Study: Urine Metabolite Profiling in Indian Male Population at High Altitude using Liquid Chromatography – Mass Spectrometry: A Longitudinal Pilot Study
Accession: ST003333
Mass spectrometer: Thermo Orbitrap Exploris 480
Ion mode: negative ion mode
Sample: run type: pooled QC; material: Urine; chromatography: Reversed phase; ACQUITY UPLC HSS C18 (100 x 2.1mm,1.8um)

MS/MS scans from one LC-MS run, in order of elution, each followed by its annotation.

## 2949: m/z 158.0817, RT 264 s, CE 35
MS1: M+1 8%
74.0245 999 C2H4NO2- loss of C5H8O
114.0922 125 C6H12NO- loss of CO2
116.0715 46 C5H10NO2- loss of C2H2O
158.0818 235 C7H12NO3- precursor
ID: C7H12NO3-; most likely C7H13NO3 as [M-H]-. No structure assigned. Likely class: Carboxylic acids and derivatives.
Ranked candidates for C7H13NO3 [M-H]-: Isovalerylglycine, CC(C)CC(=O)NCC(=O)O: 0.08 | Gly-C5:0, CCCCC(=O)NCC(=O)O: 0.07 | 2-methylbutyrylglycine, CCC(C)C(=O)NCC(=O)O: 0.05 | other: 0.80

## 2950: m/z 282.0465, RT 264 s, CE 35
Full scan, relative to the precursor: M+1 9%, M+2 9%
63.9622 44
78.9856 999 CH3O2S-
153.0045 39
162.0225 142 C5H8NO3S-
ID: C9H16NO5S2-; most likely C9H17NO5S2 as [M-H]-. No structure assigned. Likely class: Carboxylic acids and derivatives.
Ranked candidates for C9H17NO5S2 [M-H]-: CC(=O)NC(CSCCCS(C)(=O)=O)C(=O)O (in silico): 0.10 | other: 0.90

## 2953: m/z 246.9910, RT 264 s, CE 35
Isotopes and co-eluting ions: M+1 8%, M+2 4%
123.0448 999 C7H7O2-
124.0482 68
143.0711 45
167.0345 112 C8H7O4- loss of SO3
203.0013 70 C7H7O5S- loss of CO2
246.9910 166 C8H7O7S- precursor
ID: Ion formula C8H7O7S-; adduct and structure open.

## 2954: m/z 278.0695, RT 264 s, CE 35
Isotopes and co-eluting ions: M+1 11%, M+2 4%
59.9814 6
79.9572 7
106.9806 18 C2H3O3S-
124.0071 132 C2H6NO3S-
149.0275 9 C5H9O3S-
157.0867 6 C8H13O3-
191.0737 5
260.0595 26 C10H14NO5S- loss of H2O
278.0695 999 C10H16NO6S- precursor
ID: C10H16NO6S-; most likely C10H17NO6S as [M-H]-. No structure assigned.

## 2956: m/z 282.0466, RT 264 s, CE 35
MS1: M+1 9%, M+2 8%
63.9623 42
78.9857 999 CH3O2S-
84.0453 32
153.0048 40 C4H9O2S2-
162.0226 113 C5H8NO3S-
ID: C9H16NO5S2-; most likely C9H17NO5S2 as [M-H]-. No structure assigned. Likely class: Carboxylic acids and derivatives.
Ranked candidates for C9H17NO5S2 [M-H]-: CC(=O)NC(CSCCCS(C)(=O)=O)C(=O)O (in silico): 0.21 | other: 0.79

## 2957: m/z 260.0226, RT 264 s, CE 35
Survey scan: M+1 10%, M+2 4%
79.9571 105
165.0426 253 C8H7NO3-•
166.0267 44
180.0661 999 C9H10NO3- loss of SO3
181.0501 395 C9H9O4- loss of HNO2S
181.0695 84
260.0226 147 C9H10NO6S- precursor
ID: C9H10NO6S-; most likely C9H11NO6S as [M-H]-. No structure assigned.

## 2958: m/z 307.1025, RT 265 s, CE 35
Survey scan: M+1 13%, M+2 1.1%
59.0137 216 C2H3O2-
71.0136 353 C3H3O2-
75.0085 693 C2H3O3-
85.0292 348 C4H5O2-
87.0084 174 C3H3O3-
89.0241 102 C3H5O3-
113.0241 659 C5H5O3-
131.0710 466 C6H11O3-
247.0821 106 C10H15O7- loss of C2H4O2
307.1026 999 C12H19O9- precursor
ID: Ion formula C12H19O9-; adduct and structure open.

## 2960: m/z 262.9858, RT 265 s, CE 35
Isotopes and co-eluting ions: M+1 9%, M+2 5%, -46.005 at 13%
96.9598 30
139.0398 42 C7H7O3-
168.0059 269 C7H4O5-•
183.0293 999 C8H7O5- loss of SO3
184.0327 80
184.0433 63
262.9857 60 C8H7O8S- precursor
ID: Ion formula C8H7O8S-; adduct and structure open. Likely class: Benzene and substituted derivatives.

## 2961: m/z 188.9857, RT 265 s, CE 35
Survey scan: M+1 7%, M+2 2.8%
79.9571 102
80.9651 31
109.0292 999 C6H5O2- loss of SO3
110.0327 55
188.9858 461 C6H5O5S- precursor
ID: C6H5O5S-; most likely C6H6O5S as [M-H]-. No structure assigned.
Ranked candidates for C6H6O5S [M-H]-: Pyrocatechol sulfate, O=S(=O)(O)Oc1ccccc1O: 0.07 | resorcinol sulfate, O=S(=O)(O)Oc1cccc(O)c1: 0.07 | Quinol sulfate, O=S(=O)(O)Oc1ccc(O)cc1: 0.04 | other: 0.82

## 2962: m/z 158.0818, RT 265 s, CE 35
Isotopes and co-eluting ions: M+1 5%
74.0245 999 C2H4NO2- loss of C5H8O
114.0922 170 C6H12NO- loss of CO2
116.0714 352 C5H10NO2- loss of C2H2O
140.0715 35
158.0819 278 C7H12NO3- precursor
ID: C7H12NO3-; most likely C7H13NO3 as [M-H]-. No structure assigned.
Ranked candidates for C7H13NO3 [M-H]-: Isovalerylglycine, CC(C)CC(=O)NCC(=O)O: 0.08 | Gly-C5:0, CCCCC(=O)NCC(=O)O: 0.07 | 2-methylbutyrylglycine, CCC(C)C(=O)NCC(=O)O: 0.05 | other: 0.80

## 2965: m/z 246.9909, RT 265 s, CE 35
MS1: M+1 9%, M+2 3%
96.9598 32
123.0449 999 C7H7O2-
124.0482 80
143.0710 40
167.0345 308 C8H7O4- loss of SO3
168.0376 32
203.0014 88 C7H7O5S- loss of CO2
246.9911 158 C8H7O7S- precursor
ID: Ion formula C8H7O7S-; adduct and structure open. Likely class: Organic sulfuric acids and derivatives.

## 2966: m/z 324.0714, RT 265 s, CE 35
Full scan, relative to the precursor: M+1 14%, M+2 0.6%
59.0137 323 C2H3O2-
71.0136 231 C3H3O2-
72.9929 463 C2HO3-
89.0241 267 C3H5O3-
103.0033 249 C3H3O4-
113.0241 697 C5H5O3-
148.0401 263 C8H6NO2-
160.0399 330 C9H6NO2-
193.0348 999 C6H9O7-
324.0714 235 C14H14NO8- precursor
ID: C14H14NO8-; most likely C14H15NO8 as [M-H]-. No structure assigned.

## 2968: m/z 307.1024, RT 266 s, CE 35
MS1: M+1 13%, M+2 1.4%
59.0137 223 C2H3O2-
71.0136 279 C3H3O2-
72.9930 86 C2HO3-
75.0086 587 C2H3O3-
85.0292 344 C4H5O2-
87.0086 153 C3H3O3-
99.0084 85 C4H3O3-
113.0241 591 C5H5O3-
131.0710 536 C6H11O3-
307.1027 999 C12H19O9- precursor
ID: Ion formula C12H19O9-; adduct and structure open.

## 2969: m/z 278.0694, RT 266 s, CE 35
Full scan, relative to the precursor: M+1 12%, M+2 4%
78.9235 5
79.9571 7
106.9803 22 C2H3O3S-
124.0070 127 C2H6NO3S-
149.0271 11 C5H9O3S-
159.1212 6
170.0817 7 C8H12NO3-
260.0593 22 C10H14NO5S- loss of H2O
278.0695 999 C10H16NO6S- precursor
ID: C10H16NO6S-; most likely C10H17NO6S as [M-H]-. No structure assigned.

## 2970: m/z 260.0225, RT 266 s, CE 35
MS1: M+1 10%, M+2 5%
79.9572 92
151.0397 131 C8H7O3-
165.0427 228 C8H7NO3-•
166.0264 40
180.0661 999 C9H10NO3- loss of SO3
181.0501 757 C9H9O4- loss of HNO2S
260.0228 152 C9H10NO6S- precursor
ID: C9H10NO6S-; most likely C9H11NO6S as [M-H]-. No structure assigned.

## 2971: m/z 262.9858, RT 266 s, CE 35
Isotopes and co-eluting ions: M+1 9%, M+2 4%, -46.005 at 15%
96.9599 48 HO4S-
139.0397 50 C7H7O3-
168.0058 190 C7H4O5-•
183.0293 999 C8H7O5- loss of SO3
184.0327 81
262.9860 54 C8H7O8S- precursor
ID: Ion formula C8H7O8S-; adduct and structure open. Likely class: Benzene and substituted derivatives.

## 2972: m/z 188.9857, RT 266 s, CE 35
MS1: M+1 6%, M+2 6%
79.9571 109
109.0292 999 C6H5O2- loss of SO3
110.0326 45
188.9857 481 C6H5O5S- precursor
ID: C6H5O5S-; most likely C6H6O5S as [M-H]-. No structure assigned.
Ranked candidates for C6H6O5S [M-H]-: Pyrocatechol sulfate, O=S(=O)(O)Oc1ccccc1O: 0.07 | resorcinol sulfate, O=S(=O)(O)Oc1cccc(O)c1: 0.07 | Quinol sulfate, O=S(=O)(O)Oc1ccc(O)cc1: 0.04 | other: 0.82

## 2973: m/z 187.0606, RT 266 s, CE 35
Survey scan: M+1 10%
59.0137 59 C2H3O2-
97.0656 681 C6H9O- loss of C2H2O4
99.0813 42 C6H11O- loss of C2O4
107.0248 316
115.0399 56 C5H7O3- loss of C3H4O2
125.0605 165 C7H9O2- loss of CH2O3
125.0971 56
143.0710 999 C7H11O3- loss of CO2
144.0742 94
187.0607 280 C8H11O5- precursor
ID: C8H11O5-; most likely C8H12O5 as [M-H]-. No structure assigned.
Ranked candidates for C8H12O5 [M-H]-: 2-(3-hydroxypropyl)-3-methylidenebutanedioic acid, C=C(C(=O)O)C(CCCO)C(=O)O: 0.38 | other: 0.62

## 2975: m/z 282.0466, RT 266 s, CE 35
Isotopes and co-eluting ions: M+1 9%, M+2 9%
63.9622 42
78.9857 999 CH3O2S-
127.0511 35
145.0615 92
153.0046 47 C4H9O2S2-
162.0226 116 C5H8NO3S-
ID: C9H16NO5S2-; most likely C9H17NO5S2 as [M-H]-. No structure assigned. Likely class: Carboxylic acids and derivatives.
Ranked candidates for C9H17NO5S2 [M-H]-: CC(=O)NC(CSCCCS(C)(=O)=O)C(=O)O (in silico): 0.21 | other: 0.79

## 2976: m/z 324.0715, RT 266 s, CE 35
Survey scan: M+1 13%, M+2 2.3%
59.0137 384 C2H3O2-
72.9929 477 C2HO3-
89.0242 250 C3H5O3-
101.0241 249 C4H5O3-
103.0033 349 C3H3O4-
113.0241 732 C5H5O3-
131.0347 287 C5H7O4-
148.0402 220 C8H6NO2-
160.0399 307 C9H6NO2-
193.0347 999 C6H9O7-
ID: C14H14NO8-; most likely C14H15NO8 as [M-H]-. No structure assigned.
